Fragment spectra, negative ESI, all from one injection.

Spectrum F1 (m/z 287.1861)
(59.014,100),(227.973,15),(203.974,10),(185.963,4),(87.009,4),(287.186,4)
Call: Composition C15H27O5-; not identified further. This ion alone may not settle the call. Confidence 0.91. RT 764 s. Energy setting: 30.
Peaks: 59.014 = C2H3O2- | 87.009 = C3H3O3- | 287.186 = C15H27O5- (precursor)

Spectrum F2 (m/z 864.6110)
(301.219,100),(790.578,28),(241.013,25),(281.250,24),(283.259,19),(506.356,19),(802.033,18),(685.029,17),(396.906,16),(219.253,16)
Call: Not annotated. RT 764 s. Energy setting: 30.

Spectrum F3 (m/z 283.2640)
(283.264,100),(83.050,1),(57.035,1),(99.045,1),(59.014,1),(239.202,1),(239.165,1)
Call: Composition C18H35O2-; not identified further. Class: Fatty Acyls. May be an in-source fragment. Confidence 1.00. RT 764 s. Energy setting: 30.
Peaks: 57.035 = C3H5O- | 59.014 = C2H3O2- | 83.050 = C5H7O- | 99.045 = C5H7O2- | 239.202 = C15H27O2- | 283.264 = C18H35O2- (precursor)

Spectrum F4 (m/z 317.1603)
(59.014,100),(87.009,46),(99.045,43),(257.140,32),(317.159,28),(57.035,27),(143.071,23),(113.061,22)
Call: Composition C15H25O7-; not identified further. Confidence 0.92. RT 765 s. Energy setting: 30.
Peaks: 57.035 = C3H5O- | 59.014 = C2H3O2- | 87.009 = C3H3O3- | 99.045 = C5H7O2- | 113.061 = C6H9O2- | 143.071 = C7H11O3- | 257.140 = C13H21O5- | 317.159 = C15H25O7- (precursor)

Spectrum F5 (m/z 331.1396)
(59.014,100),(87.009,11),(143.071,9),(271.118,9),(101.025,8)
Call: Composition C15H23O8-; not identified further. Confidence 0.99. RT 765 s. Energy setting: 30.
Peaks: 59.014 = C2H3O2- | 87.009 = C3H3O3- | 101.025 = C4H5O3- | 143.071 = C7H11O3- | 271.118 = C13H19O6-

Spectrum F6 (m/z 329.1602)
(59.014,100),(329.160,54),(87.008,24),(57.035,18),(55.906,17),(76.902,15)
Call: Best ion formula, uncertain: C16H25O7-. Confidence 0.87. RT 765 s. Energy setting: 30.
Peaks: 57.035 = C3H5O- | 59.014 = C2H3O2- | 87.008 = C3H3O3- | 329.160 = C16H25O7- (precursor)

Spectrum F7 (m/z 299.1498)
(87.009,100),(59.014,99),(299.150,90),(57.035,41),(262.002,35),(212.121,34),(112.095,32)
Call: Composition C15H23O6-; not identified further. Confidence 0.98. RT 765 s. Energy setting: 30.
Peaks: 57.035 = C3H5O- | 59.014 = C2H3O2- | 87.009 = C3H3O3- | 299.150 = C15H23O6- (precursor)

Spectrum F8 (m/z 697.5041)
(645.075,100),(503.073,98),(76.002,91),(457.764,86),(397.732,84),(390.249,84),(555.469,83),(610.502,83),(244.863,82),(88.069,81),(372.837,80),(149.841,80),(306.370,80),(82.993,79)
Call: Not annotated. RT 765 s. Energy setting: 30.

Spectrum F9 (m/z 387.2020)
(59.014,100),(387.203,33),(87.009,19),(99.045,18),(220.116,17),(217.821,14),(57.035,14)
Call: Composition C19H31O8-; not identified further. Confidence 0.99. RT 765 s. Energy setting: 30.
Peaks: 57.035 = C3H5O- | 59.014 = C2H3O2- | 87.009 = C3H3O3- | 99.045 = C5H7O2- | 387.203 = C19H31O8- (precursor)

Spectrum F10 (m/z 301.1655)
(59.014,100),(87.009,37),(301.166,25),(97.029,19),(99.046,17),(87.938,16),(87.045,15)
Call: Composition C15H25O6-; not identified further. Confidence 0.99. RT 765 s. Energy setting: 30.
Peaks: 59.014 = C2H3O2- | 87.009 = C3H3O3- | 87.045 = C4H7O2- | 97.029 = C5H5O2- | 99.046 = C5H7O2- | 301.166 = C15H25O6- (precursor)

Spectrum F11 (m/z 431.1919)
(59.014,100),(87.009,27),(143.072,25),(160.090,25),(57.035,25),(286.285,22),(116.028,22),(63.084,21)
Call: Composition C20H31O10-; not identified further. Confidence 0.95. RT 765 s. Energy setting: 30.
Peaks: 57.035 = C3H5O- | 59.014 = C2H3O2- | 87.009 = C3H3O3- | 143.072 = C7H11O3- | 160.090 = C11H12O-•

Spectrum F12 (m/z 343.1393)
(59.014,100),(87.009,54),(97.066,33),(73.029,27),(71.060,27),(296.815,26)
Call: Composition C16H23O8-; not identified further. Confidence 0.99. RT 765 s. Energy setting: 30.
Peaks: 59.014 = C2H3O2- | 73.029 = C3H5O2- | 87.009 = C3H3O3- | 97.066 = C6H9O-

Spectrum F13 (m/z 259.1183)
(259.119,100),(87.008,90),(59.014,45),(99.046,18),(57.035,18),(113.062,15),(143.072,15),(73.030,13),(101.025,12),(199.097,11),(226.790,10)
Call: Composition C12H19O6-; not identified further. Confidence 1.00. RT 766 s. Energy setting: 30.
Peaks: 57.035 = C3H5O- | 59.014 = C2H3O2- | 73.030 = C3H5O2- | 87.008 = C3H3O3- | 99.046 = C5H7O2- | 101.025 = C4H5O3- | 113.062 = C6H9O2- | 143.072 = C7H11O3- | 199.097 = C10H15O4- | 259.119 = C12H19O6- (precursor)

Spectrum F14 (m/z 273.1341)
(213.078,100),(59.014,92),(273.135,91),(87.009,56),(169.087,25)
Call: Composition C13H21O6-; not identified further. Confidence 1.00. RT 766 s. Energy setting: 30.
Peaks: 59.014 = C2H3O2- | 87.009 = C3H3O3- | 169.087 = C9H13O3- | 213.078 = C10H13O5- | 273.135 = C13H21O6- (precursor)

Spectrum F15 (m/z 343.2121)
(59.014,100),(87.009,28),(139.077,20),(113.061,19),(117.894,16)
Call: Composition C18H31O6-; not identified further. Confidence 0.98. RT 767 s. Energy setting: 30.
Peaks: 59.014 = C2H3O2- | 87.009 = C3H3O3- | 113.061 = C6H9O2- | 139.077 = C8H11O2-

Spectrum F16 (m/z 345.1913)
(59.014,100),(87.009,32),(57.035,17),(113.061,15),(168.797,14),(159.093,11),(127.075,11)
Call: Composition C17H29O7-; not identified further. Confidence 0.98. RT 767 s. Energy setting: 30.
Peaks: 57.035 = C3H5O- | 59.014 = C2H3O2- | 87.009 = C3H3O3- | 113.061 = C6H9O2- | 127.075 = C7H11O2-

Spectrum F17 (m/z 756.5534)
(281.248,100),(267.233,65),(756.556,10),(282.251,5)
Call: Composition C42H79NO8P-; not identified further. Class: Glycerophospholipids. Confidence 1.00. RT 767 s. Energy setting: 30.
Peaks: 267.233 = C17H31O2- | 281.248 = C18H33O2- | 756.556 = C42H79NO8P- (precursor)

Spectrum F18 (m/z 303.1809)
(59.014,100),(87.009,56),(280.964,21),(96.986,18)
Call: Composition C15H27O6-; not identified further. Confidence 0.98. RT 767 s. Energy setting: 30.
Peaks: 59.014 = C2H3O2- | 87.009 = C3H3O3-

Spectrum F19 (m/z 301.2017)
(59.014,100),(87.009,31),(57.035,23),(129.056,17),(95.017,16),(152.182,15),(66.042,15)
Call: Composition C16H29O5-; not identified further. Confidence 0.97. RT 767 s. Energy setting: 30.
Peaks: 57.035 = C3H5O- | 59.014 = C2H3O2- | 87.009 = C3H3O3- | 129.056 = C6H9O3-

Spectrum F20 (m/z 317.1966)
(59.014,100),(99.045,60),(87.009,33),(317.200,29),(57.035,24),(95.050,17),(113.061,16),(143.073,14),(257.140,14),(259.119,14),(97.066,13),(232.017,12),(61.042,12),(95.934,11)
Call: Composition C16H29O6-; not identified further. Confidence 0.98. RT 767 s. Energy setting: 30.
Peaks: 57.035 = C3H5O- | 59.014 = C2H3O2- | 87.009 = C3H3O3- | 95.050 = C6H7O- | 97.066 = C6H9O- | 99.045 = C5H7O2- | 113.061 = C6H9O2- | 257.140 = C13H21O5- | 259.119 = C12H19O6- | 317.200 = C16H29O6- (precursor)

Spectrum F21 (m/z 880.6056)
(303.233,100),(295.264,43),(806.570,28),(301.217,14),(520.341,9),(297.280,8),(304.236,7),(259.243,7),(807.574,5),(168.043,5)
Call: Fragments are those of a phosphatidylcholine. Mass fits PC 19:1_20:4, C47H84NO8P, as [M+CH3COO]-. RT 767 s. Energy setting: 30.
Peaks: 168.043 = C4H11NO4P- | 259.243 = C19H31- | 295.264 = C19H35O2- | 297.280 = C19H37O2- | 301.217 = C20H29O2- | 303.233 = C20H31O2- | 520.341 = C26H51NO7P- | 806.570 = C46H81NO8P-

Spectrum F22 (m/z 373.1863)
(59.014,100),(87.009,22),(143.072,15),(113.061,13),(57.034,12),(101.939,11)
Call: Composition C18H29O8-; not identified further. Confidence 0.98. RT 768 s. Energy setting: 30.
Peaks: 57.034 = C3H5O- | 59.014 = C2H3O2- | 87.009 = C3H3O3- | 113.061 = C6H9O2- | 143.072 = C7H11O3-

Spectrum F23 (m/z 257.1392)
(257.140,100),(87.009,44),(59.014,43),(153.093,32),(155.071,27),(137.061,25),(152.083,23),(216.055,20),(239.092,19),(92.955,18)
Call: Composition C13H21O5-; not identified further. Confidence 0.98. RT 768 s. Energy setting: 30.
Peaks: 59.014 = C2H3O2- | 87.009 = C3H3O3- | 137.061 = C8H9O2- | 152.083 = C9H12O2-• | 153.093 = C9H13O2- | 155.071 = C8H11O3- | 257.140 = C13H21O5- (precursor)

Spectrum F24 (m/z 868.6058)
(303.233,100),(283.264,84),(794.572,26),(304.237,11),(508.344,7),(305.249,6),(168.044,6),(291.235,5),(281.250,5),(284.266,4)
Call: Lipid: PC 18:0_20:4 (C46H84NO8P, [M+CH3COO]-). RT 768 s. Energy setting: 30.
Peaks: 168.044 = C4H11NO4P- | 283.264 = C18H35O2- | 303.233 = C20H31O2- | 305.249 = C20H33O2- | 794.572 = C45H81NO8P-

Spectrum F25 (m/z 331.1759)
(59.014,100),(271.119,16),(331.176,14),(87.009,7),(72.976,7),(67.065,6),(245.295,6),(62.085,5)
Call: Composition C16H27O7-; not identified further. Confidence 0.98. RT 768 s. Energy setting: 30.
Peaks: 59.014 = C2H3O2- | 87.009 = C3H3O3- | 271.119 = C13H19O6- | 331.176 = C16H27O7- (precursor)

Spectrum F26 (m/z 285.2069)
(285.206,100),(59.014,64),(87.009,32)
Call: Composition C16H29O4-; not identified further. Confidence 0.99. RT 768 s. Energy setting: 30.
Peaks: 59.014 = C2H3O2- | 87.009 = C3H3O3- | 285.206 = C16H29O4- (precursor)

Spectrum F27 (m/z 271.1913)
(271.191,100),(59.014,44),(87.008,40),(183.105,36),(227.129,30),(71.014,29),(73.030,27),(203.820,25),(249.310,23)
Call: Composition C15H27O4-; not identified further. Confidence 1.00. RT 768 s. Energy setting: 30.
Peaks: 59.014 = C2H3O2- | 71.014 = C3H3O2- | 73.030 = C3H5O2- | 87.008 = C3H3O3- | 227.129 = C12H19O4- | 271.191 = C15H27O4- (precursor)

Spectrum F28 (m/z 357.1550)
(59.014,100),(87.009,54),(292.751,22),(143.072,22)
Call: Composition C17H25O8-; not identified further. Confidence 0.96. RT 768 s. Energy setting: 30.
Peaks: 59.014 = C2H3O2- | 87.009 = C3H3O3- | 143.072 = C7H11O3-

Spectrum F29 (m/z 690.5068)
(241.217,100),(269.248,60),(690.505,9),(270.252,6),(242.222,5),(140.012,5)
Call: Level 3: PE 15:0_17:0 | C37H74NO8P | [M-H]-. RT 768 s. Energy setting: 30.
Peaks: 140.012 = C2H7NO4P- | 241.217 = C15H29O2- | 269.248 = C17H33O2- | 690.505 = C37H73NO8P- (precursor)

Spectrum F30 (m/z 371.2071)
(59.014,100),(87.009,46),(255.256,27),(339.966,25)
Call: Composition C19H31O7-; not identified further. Confidence 0.93. RT 768 s. Energy setting: 30.
Peaks: 59.014 = C2H3O2- | 87.009 = C3H3O3-

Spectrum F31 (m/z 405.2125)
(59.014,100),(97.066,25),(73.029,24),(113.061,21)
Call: Composition C19H33O9-; not identified further. Confidence 0.90. RT 769 s. Energy setting: 30.
Peaks: 59.014 = C2H3O2- | 73.029 = C3H5O2- | 97.066 = C6H9O- | 113.061 = C6H9O2-

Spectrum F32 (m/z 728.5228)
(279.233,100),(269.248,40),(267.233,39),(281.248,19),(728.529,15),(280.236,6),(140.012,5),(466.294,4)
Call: Level 3: PE 35:2 | C40H76NO8P | [M-H]-. RT 769 s. Energy setting: 30.
Peaks: 140.012 = C2H7NO4P- | 267.233 = C17H31O2- | 269.248 = C17H33O2- | 279.233 = C18H31O2- | 281.248 = C18H33O2- | 466.294 = C22H45NO7P- | 728.529 = C40H75NO8P- (precursor)

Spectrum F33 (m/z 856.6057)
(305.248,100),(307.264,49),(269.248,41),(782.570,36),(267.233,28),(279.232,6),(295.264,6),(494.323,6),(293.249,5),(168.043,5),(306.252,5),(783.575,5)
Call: Fragments are those of a phosphatidylcholine. Mass fits PC 37:3, C45H84NO8P, as [M+CH3COO]-. Only the total of carbons and double bonds is known. RT 769 s. Energy setting: 30.
Peaks: 168.043 = C4H11NO4P- | 267.233 = C17H31O2- | 269.248 = C17H33O2- | 279.232 = C18H31O2- | 293.249 = C19H33O2- | 295.264 = C19H35O2- | 305.248 = C20H33O2- | 307.264 = C20H35O2- | 782.570 = C44H81NO8P-

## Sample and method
Sample origin: Caenorhabditis elegans
Acquired on: Thermo Orbitrap ID-X Tribrid
Genotype: wild type
Time: day 1 adult
Material: whole worms (day 1 adults)
Method: negative mode lipidomics, C18
Medium: NGM plates with OP50, 51 mM NaCl
This injection: sample source: C.Elegans tissue
Title: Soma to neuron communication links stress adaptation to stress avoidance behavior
